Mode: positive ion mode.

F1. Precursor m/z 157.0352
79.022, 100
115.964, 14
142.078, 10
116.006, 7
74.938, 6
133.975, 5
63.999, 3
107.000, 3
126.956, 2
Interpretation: Composition C4H13O2S2+; not identified further. Retention 188 s.
Fragment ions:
  79.022: C2H7OS+ loss of C2H6OS

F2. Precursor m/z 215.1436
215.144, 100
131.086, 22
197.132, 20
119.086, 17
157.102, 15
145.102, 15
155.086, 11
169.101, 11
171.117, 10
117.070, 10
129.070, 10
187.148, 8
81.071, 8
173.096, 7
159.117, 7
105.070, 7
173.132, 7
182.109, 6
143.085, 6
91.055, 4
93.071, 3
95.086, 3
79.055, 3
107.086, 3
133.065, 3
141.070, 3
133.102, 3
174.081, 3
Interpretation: Composition C15H19O+; not identified further. Retention 194 s.
Fragment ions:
  215.144: C15H19O+ precursor
  197.132: C15H17+ loss of H2O
  187.148: C14H19+ loss of CO
  182.109: C14H14+•
  173.132: C13H17+ loss of C2H2O
  173.096: C12H13O+ loss of C3H6
  171.117: C13H15+ loss of C2H4O
  169.101: C13H13+ loss of C2H6O
  159.117: C12H15+ loss of C3H4O
  157.102: C12H13+ loss of C3H6O
  155.086: C12H11+ loss of C3H8O
  145.102: C11H13+ loss of C4H6O
  143.085: C11H11+ loss of C4H8O
  141.070: C11H9+ loss of C4H10O
  133.065: C9H9O+ loss of C6H10
  131.086: C10H11+ loss of C5H8O
  129.070: C10H9+ loss of C5H10O
  119.086: C9H11+ loss of C6H8O
  117.070: C9H9+ loss of C6H10O
  107.086: C8H11+
  105.070: C8H9+
  95.086: C7H11+
  93.071: C7H9+
  91.055: C7H7+
  81.071: C6H9+
  79.055: C6H7+

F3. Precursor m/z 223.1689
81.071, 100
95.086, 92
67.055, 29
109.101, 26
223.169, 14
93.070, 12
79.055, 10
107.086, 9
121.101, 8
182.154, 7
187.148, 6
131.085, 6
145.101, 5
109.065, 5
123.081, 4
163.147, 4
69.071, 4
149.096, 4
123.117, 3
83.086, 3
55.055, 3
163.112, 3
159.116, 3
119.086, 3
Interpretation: Composition C14H23O2+; not identified further. Retention 185 s.
Fragment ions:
  223.169: C14H23O2+ precursor
  145.101: C11H13+ loss of C3H10O2
  123.081: C8H11O+
  109.101: C8H13+
  109.065: C7H9O+
  107.086: C8H11+
  95.086: C7H11+
  93.070: C7H9+
  81.071: C6H9+
  79.055: C6H7+
  67.055: C5H7+

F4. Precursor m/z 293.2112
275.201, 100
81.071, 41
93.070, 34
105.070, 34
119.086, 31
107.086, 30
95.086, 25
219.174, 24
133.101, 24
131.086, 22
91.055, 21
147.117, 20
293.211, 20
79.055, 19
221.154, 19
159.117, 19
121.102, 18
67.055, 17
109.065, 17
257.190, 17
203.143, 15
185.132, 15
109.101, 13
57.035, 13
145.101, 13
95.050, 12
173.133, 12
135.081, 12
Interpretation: Composition C18H29O3+; not identified further. Retention 179 s.
Fragment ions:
  293.211: C18H29O3+ precursor
  275.201: C18H27O2+ loss of H2O
  257.190: C18H25O+ loss of 2 H2O
  221.154: C14H21O2+ loss of C4H8O
  219.174: C15H23O+ loss of C3H6O2
  203.143: C14H19O+ loss of C4H10O2
  173.133: C13H17+
  159.117: C12H15+
  147.117: C11H15+
  145.101: C11H13+
  135.081: C9H11O+
  131.086: C10H11+
  119.086: C9H11+
  109.101: C8H13+
  109.065: C7H9O+
  107.086: C8H11+
  105.070: C8H9+
  95.086: C7H11+
  95.050: C6H7O+
  93.070: C7H9+
  91.055: C7H7+
  81.071: C6H9+
  79.055: C6H7+
  67.055: C5H7+
  57.035: C3H5O+

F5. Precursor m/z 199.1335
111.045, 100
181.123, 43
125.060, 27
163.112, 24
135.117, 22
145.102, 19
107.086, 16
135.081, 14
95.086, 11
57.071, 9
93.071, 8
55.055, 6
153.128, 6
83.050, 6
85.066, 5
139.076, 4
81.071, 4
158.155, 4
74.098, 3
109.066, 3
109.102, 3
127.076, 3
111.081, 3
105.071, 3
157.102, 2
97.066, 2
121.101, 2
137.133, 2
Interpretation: Composition C11H19O3+; not identified further. Retention 183 s.
Fragment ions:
  181.123: C11H17O2+ loss of H2O
  163.112: C11H15O+ loss of 2 H2O
  153.128: C10H17O+ loss of CH2O2
  145.102: C11H13+ loss of 3 H2O
  139.076: C8H11O2+ loss of C3H8O
  135.117: C10H15+ loss of CH2O2 + H2O
  135.081: C9H11O+ loss of C2H8O2
  125.060: C7H9O2+ loss of C4H10O
  111.045: C6H7O2+ loss of C5H12O
  107.086: C8H11+ loss of C3H8O3
  95.086: C7H11+
  93.071: C7H9+
  85.066: C5H9O+
  83.050: C5H7O+
  57.071: C4H9+
  55.055: C4H7+

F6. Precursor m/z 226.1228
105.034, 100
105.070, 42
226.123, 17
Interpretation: Composition C15H16NO+; not identified further. Class: Benzene and substituted derivatives. Retention 181 s.
Fragment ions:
  226.123: C15H16NO+ precursor
  105.070: C8H9+
  105.034: C7H5O+

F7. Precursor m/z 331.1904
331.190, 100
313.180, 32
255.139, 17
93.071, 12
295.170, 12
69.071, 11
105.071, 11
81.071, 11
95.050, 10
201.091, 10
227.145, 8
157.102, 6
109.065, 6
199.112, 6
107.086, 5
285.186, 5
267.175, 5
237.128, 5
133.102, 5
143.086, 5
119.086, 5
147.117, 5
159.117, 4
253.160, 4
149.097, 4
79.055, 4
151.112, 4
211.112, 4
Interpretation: Composition C20H27O4+; not identified further. Retention 198 s.
Fragment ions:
  331.190: C20H27O4+ precursor
  313.180: C20H25O3+ loss of H2O
  295.170: C20H23O2+ loss of 2 H2O
  285.186: C19H25O2+ loss of CH2O2
  267.175: C19H23O+ loss of CH2O2 + H2O
  255.139: C17H19O2+ loss of C3H8O2
  253.160: C18H21O+ loss of C2H6O3
  237.128: C17H17O+ loss of C3H10O3
  227.145: C16H19O+
  211.112: C15H15O+
  201.091: C13H13O2+
  199.112: C14H15O+
  159.117: C12H15+
  157.102: C12H13+
  151.112: C10H15O+
  149.097: C10H13O+
  147.117: C11H15+
  143.086: C11H11+
  119.086: C9H11+
  109.065: C7H9O+
  107.086: C8H11+
  105.071: C8H9+
  95.050: C6H7O+
  93.071: C7H9+
  81.071: C6H9+
  79.055: C6H7+
  69.071: C5H9+

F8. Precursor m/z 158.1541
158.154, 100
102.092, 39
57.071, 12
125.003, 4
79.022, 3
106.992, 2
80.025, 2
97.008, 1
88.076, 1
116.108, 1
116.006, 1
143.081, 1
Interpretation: C9H20NO+; most likely C9H19NO as [M+H]+. No structure assigned. Retention 184 s.
Fragment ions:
  158.154: C9H20NO+ precursor
  102.092: C5H12NO+ loss of C4H8
  57.071: C4H9+

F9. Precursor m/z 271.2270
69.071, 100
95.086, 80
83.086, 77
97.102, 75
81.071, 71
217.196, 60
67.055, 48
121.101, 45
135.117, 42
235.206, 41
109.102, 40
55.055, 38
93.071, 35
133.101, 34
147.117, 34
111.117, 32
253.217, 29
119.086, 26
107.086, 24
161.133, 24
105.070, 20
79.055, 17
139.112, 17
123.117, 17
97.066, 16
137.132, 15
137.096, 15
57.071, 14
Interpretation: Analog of Nephrosteranic acid (CCCCCCCCCCCC1OC(=O)C(C)C1C(=O)O); mass difference -27.9949, -CO. That gives C16H30O3 ([M+H]+). Treat the relationship as a lead only. Retention 178 s.
Fragment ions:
  253.217: C16H29O2+ loss of H2O
  235.206: C16H27O+ loss of 2 H2O
  217.196: C16H25+ loss of 3 H2O
  147.117: C11H15+
  137.132: C10H17+
  137.096: C9H13O+
  135.117: C10H15+
  123.117: C9H15+
  119.086: C9H11+
  109.102: C8H13+
  107.086: C8H11+
  105.070: C8H9+
  97.102: C7H13+
  97.066: C6H9O+
  95.086: C7H11+
  93.071: C7H9+
  83.086: C6H11+
  81.071: C6H9+
  79.055: C6H7+
  69.071: C5H9+
  67.055: C5H7+
  57.071: C4H9+
  55.055: C4H7+

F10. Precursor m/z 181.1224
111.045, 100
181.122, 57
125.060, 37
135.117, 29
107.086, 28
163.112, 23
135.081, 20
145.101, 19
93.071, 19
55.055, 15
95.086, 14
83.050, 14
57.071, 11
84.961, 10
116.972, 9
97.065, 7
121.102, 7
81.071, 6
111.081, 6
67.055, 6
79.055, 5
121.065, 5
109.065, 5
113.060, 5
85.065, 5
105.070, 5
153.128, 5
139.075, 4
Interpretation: Composition C11H17O2+; not identified further. Retention 183 s.
Fragment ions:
  181.122: C11H17O2+ precursor
  163.112: C11H15O+ loss of H2O
  153.128: C10H17O+ loss of CO
  145.101: C11H13+ loss of 2 H2O
  139.075: C8H11O2+ loss of C3H6
  135.117: C10H15+ loss of CH2O2
  135.081: C9H11O+ loss of C2H6O
  125.060: C7H9O2+ loss of C4H8
  121.065: C8H9O+ loss of C3H8O
  113.060: C6H9O2+ loss of C5H8
  111.081: C7H11O+ loss of C4H6O
  111.045: C6H7O2+ loss of C5H10
  109.065: C7H9O+ loss of C4H8O
  107.086: C8H11+ loss of C3H6O2
  105.070: C8H9+ loss of C3H8O2
  97.065: C6H9O+ loss of C5H8O
  95.086: C7H11+ loss of C4H6O2
  93.071: C7H9+ loss of C4H8O2
  85.065: C5H9O+ loss of C6H8O
  83.050: C5H7O+ loss of C6H10O
  81.071: C6H9+
  79.055: C6H7+
  67.055: C5H7+
  57.071: C4H9+
  55.055: C4H7+

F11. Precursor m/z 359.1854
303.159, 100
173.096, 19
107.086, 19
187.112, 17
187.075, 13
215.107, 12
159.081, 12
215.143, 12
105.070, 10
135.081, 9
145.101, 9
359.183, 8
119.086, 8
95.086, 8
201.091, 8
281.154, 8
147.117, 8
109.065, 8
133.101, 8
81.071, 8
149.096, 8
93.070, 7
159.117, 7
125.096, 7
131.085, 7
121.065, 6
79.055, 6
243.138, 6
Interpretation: Composition C21H27O5+; not identified further. Retention 187 s.
Fragment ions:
  359.183: C21H27O5+ precursor
  303.159: C18H23O4+ loss of C3H4O
  281.154: C19H21O2+ loss of C2H6O3
  243.138: C16H19O2+
  215.143: C15H19O+
  215.107: C14H15O2+
  201.091: C13H13O2+
  187.112: C13H15O+
  187.075: C12H11O2+
  173.096: C12H13O+
  159.117: C12H15+
  159.081: C11H11O+
  149.096: C10H13O+
  147.117: C11H15+
  145.101: C11H13+
  135.081: C9H11O+
  131.085: C10H11+
  125.096: C8H13O+
  121.065: C8H9O+
  119.086: C9H11+
  109.065: C7H9O+
  107.086: C8H11+
  105.070: C8H9+
  95.086: C7H11+
  93.070: C7H9+
  81.071: C6H9+
  79.055: C6H7+

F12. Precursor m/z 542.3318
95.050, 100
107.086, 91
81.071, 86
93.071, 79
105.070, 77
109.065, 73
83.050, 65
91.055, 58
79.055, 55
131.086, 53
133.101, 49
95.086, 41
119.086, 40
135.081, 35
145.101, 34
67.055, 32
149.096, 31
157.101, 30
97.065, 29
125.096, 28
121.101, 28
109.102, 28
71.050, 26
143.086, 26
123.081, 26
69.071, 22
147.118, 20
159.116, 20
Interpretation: C28H48NO9+; most likely C28H44O9 as [M+NH4]+. No structure assigned. Retention 188 s.
Fragment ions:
  159.116: C12H15+
  157.101: C12H13+
  149.096: C10H13O+
  147.118: C11H15+
  145.101: C11H13+
  143.086: C11H11+
  135.081: C9H11O+
  131.086: C10H11+
  125.096: C8H13O+
  123.081: C8H11O+
  119.086: C9H11+
  109.102: C8H13+
  109.065: C7H9O+
  107.086: C8H11+
  105.070: C8H9+
  97.065: C6H9O+
  95.086: C7H11+
  95.050: C6H7O+
  93.071: C7H9+
  91.055: C7H7+
  83.050: C5H7O+
  81.071: C6H9+
  79.055: C6H7+
  71.050: C4H7O+
  69.071: C5H9+
  67.055: C5H7+

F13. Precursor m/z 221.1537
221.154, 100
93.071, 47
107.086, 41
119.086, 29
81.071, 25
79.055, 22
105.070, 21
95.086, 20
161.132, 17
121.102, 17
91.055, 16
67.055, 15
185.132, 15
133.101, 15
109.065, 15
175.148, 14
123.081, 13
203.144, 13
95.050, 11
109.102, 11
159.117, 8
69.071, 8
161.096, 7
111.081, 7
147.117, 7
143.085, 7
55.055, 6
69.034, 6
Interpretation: Composition C14H21O2+; not identified further. Retention 194 s.
Fragment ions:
  221.154: C14H21O2+ precursor
  203.144: C14H19O+ loss of H2O
  185.132: C14H17+ loss of 2 H2O
  175.148: C13H19+ loss of CH2O2
  161.132: C12H17+ loss of C2H4O2
  161.096: C11H13O+ loss of C3H8O
  159.117: C12H15+ loss of C2H6O2
  147.117: C11H15+ loss of C3H6O2
  143.085: C11H11+ loss of C3H10O2
  123.081: C8H11O+ loss of C6H10O
  119.086: C9H11+
  111.081: C7H11O+
  109.102: C8H13+
  109.065: C7H9O+
  107.086: C8H11+
  105.070: C8H9+
  95.086: C7H11+
  95.050: C6H7O+
  93.071: C7H9+
  91.055: C7H7+
  81.071: C6H9+
  79.055: C6H7+
  69.071: C5H9+
  69.034: C4H5O+
  67.055: C5H7+
  55.055: C4H7+

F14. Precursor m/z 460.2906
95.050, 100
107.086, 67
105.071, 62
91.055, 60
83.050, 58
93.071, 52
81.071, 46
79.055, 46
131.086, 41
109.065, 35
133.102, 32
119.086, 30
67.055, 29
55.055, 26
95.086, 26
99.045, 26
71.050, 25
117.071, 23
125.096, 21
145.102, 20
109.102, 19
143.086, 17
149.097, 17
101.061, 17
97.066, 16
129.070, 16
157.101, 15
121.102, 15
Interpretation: C23H42NO8+; most likely C23H38O8 as [M+NH4]+. No structure assigned. Retention 183 s.
Fragment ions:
  157.101: C12H13+
  149.097: C10H13O+
  145.102: C11H13+
  143.086: C11H11+
  131.086: C10H11+
  129.070: C10H9+
  125.096: C8H13O+
  119.086: C9H11+
  117.071: C9H9+
  109.102: C8H13+
  109.065: C7H9O+
  107.086: C8H11+
  105.071: C8H9+
  101.061: C5H9O2+
  99.045: C5H7O2+
  97.066: C6H9O+
  95.086: C7H11+
  95.050: C6H7O+
  93.071: C7H9+
  91.055: C7H7+
  83.050: C5H7O+
  81.071: C6H9+
  79.055: C6H7+
  71.050: C4H7O+
  67.055: C5H7+
  55.055: C4H7+

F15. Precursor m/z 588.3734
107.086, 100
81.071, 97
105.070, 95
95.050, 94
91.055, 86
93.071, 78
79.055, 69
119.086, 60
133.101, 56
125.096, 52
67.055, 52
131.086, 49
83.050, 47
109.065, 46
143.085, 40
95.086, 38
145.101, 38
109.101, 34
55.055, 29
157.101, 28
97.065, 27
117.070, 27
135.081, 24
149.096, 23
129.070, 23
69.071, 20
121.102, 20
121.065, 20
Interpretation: C30H54NO10+; most likely C30H50O10 as [M+NH4]+. No structure assigned. Retention 192 s.
Fragment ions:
  157.101: C12H13+
  149.096: C10H13O+
  145.101: C11H13+
  143.085: C11H11+
  135.081: C9H11O+
  131.086: C10H11+
  129.070: C10H9+
  125.096: C8H13O+
  121.065: C8H9O+
  119.086: C9H11+
  117.070: C9H9+
  109.101: C8H13+
  109.065: C7H9O+
  107.086: C8H11+
  105.070: C8H9+
  97.065: C6H9O+
  95.086: C7H11+
  95.050: C6H7O+
  93.071: C7H9+
  91.055: C7H7+
  83.050: C5H7O+
  81.071: C6H9+
  79.055: C6H7+
  69.071: C5H9+
  67.055: C5H7+
  55.055: C4H7+

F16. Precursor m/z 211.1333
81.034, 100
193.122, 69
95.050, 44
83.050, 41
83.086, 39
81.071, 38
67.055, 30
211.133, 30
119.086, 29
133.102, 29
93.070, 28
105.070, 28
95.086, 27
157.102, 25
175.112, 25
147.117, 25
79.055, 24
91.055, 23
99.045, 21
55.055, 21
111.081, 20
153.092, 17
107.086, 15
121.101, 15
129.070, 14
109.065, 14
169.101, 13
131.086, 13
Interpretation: Composition C12H19O3+; not identified further. Retention 189 s.
Fragment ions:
  211.133: C12H19O3+ precursor
  193.122: C12H17O2+ loss of H2O
  175.112: C12H15O+ loss of 2 H2O
  157.102: C12H13+ loss of 3 H2O
  153.092: C9H13O2+ loss of C3H6O
  147.117: C11H15+ loss of CH2O2 + H2O
  131.086: C10H11+ loss of C2H8O3
  129.070: C10H9+ loss of C2H10O3
  119.086: C9H11+ loss of C3H8O3
  111.081: C7H11O+
  109.065: C7H9O+
  107.086: C8H11+
  105.070: C8H9+
  99.045: C5H7O2+
  95.086: C7H11+
  95.050: C6H7O+
  93.070: C7H9+
  91.055: C7H7+
  83.086: C6H11+
  83.050: C5H7O+
  81.071: C6H9+
  81.034: C5H5O+
  79.055: C6H7+
  67.055: C5H7+
  55.055: C4H7+

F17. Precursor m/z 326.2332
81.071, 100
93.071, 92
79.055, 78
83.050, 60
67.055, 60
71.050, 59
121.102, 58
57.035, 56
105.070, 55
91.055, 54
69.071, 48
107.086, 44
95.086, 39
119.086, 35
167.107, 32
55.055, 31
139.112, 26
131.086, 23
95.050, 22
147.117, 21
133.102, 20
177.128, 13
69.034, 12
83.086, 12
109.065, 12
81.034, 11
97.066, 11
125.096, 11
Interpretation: Level 3: related to the [M+NH4]+ ion of 14-hydroxy-14-(hydroxymethyl)-5,9-dimethyltetracyclo[11.2.1.0,.0,]hexadecane-5-carboxylic acid, CC1(C(=O)O)CCCC2(C)C3CCC4CC3(CCC12)CC4(O)CO, with -C2H4 (-28.0313 Da). Formula C18H28O4, [M+NH4]+. Treat the relationship as a lead only. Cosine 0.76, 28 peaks. Retention 195 s.
Fragment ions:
  147.117: C11H15+
  131.086: C10H11+
  119.086: C9H11+
  109.065: C7H9O+
  107.086: C8H11+
  105.070: C8H9+
  97.066: C6H9O+
  95.086: C7H11+
  95.050: C6H7O+
  93.071: C7H9+
  91.055: C7H7+
  83.086: C6H11+
  83.050: C5H7O+
  81.071: C6H9+
  81.034: C5H5O+
  79.055: C6H7+
  71.050: C4H7O+
  69.071: C5H9+
  69.034: C4H5O+
  67.055: C5H7+
  57.035: C3H5O+
  55.055: C4H7+

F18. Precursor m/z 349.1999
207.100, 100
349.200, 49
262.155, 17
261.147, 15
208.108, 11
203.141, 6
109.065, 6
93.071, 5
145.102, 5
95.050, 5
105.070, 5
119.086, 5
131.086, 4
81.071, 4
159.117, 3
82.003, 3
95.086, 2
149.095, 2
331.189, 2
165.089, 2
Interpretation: C18H30NaO5+; most likely C18H30O5 as [M+Na]+. No structure assigned. Retention 193 s.
Fragment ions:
  349.200: C18H30NaO5+ precursor
  261.147: C14H22NaO3+ loss of C4H8O2
  207.100: C10H16NaO3+
  203.141: C12H20NaO+
  145.102: C11H13+
  131.086: C10H11+
  119.086: C9H11+
  109.065: C7H9O+
  105.070: C8H9+
  95.050: C6H7O+
  93.071: C7H9+
  81.071: C6H9+

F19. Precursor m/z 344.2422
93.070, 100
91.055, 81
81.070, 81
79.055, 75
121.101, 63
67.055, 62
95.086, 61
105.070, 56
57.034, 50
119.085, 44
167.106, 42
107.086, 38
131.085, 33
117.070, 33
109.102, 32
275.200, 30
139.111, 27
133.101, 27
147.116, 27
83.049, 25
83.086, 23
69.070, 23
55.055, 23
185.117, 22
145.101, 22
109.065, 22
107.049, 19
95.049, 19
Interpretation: C18H34NO5+; most likely C18H30O5 as [M+NH4]+. No structure assigned. Retention 196 s.
Fragment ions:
  147.116: C11H15+
  131.085: C10H11+
  119.085: C9H11+
  117.070: C9H9+
  109.102: C8H13+
  109.065: C7H9O+
  107.086: C8H11+
  107.049: C7H7O+
  105.070: C8H9+
  95.086: C7H11+
  95.049: C6H7O+
  93.070: C7H9+
  91.055: C7H7+
  83.086: C6H11+
  83.049: C5H7O+
  81.070: C6H9+
  79.055: C6H7+
  69.070: C5H9+
  67.055: C5H7+
  57.034: C3H5O+
  55.055: C4H7+

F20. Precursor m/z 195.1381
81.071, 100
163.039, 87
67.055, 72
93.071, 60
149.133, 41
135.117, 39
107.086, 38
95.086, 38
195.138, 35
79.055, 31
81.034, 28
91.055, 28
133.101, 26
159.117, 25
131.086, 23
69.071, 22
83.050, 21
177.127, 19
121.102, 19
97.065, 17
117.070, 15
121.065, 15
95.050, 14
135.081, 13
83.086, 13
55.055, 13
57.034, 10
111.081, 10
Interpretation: Composition C12H19O2+; not identified further. Retention 188 s.
Fragment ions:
  195.138: C12H19O2+ precursor
  177.127: C12H17O+ loss of H2O
  159.117: C12H15+ loss of 2 H2O
  149.133: C11H17+ loss of CH2O2
  135.117: C10H15+ loss of C2H4O2
  135.081: C9H11O+ loss of C3H8O
  131.086: C10H11+ loss of C2H8O2
  121.065: C8H9O+ loss of C4H10O
  117.070: C9H9+ loss of C3H10O2
  111.081: C7H11O+ loss of C5H8O
  107.086: C8H11+ loss of C4H8O2
  97.065: C6H9O+ loss of C6H10O
  95.086: C7H11+
  95.050: C6H7O+
  93.071: C7H9+
  91.055: C7H7+
  83.086: C6H11+
  83.050: C5H7O+
  81.071: C6H9+
  81.034: C5H5O+
  79.055: C6H7+
  69.071: C5H9+
  67.055: C5H7+
  57.034: C3H5O+
  55.055: C4H7+

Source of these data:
Species: Jatropha mahafalensis
Mass spectrometer: Q Exactive
Preparation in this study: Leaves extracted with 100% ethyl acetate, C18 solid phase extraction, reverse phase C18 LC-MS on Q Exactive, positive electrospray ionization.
Extract: ethyl acetate (100%)
Material: leaves
Method: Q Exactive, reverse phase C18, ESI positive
Dataset: sdiv ecometabolomics toydataset
Accession: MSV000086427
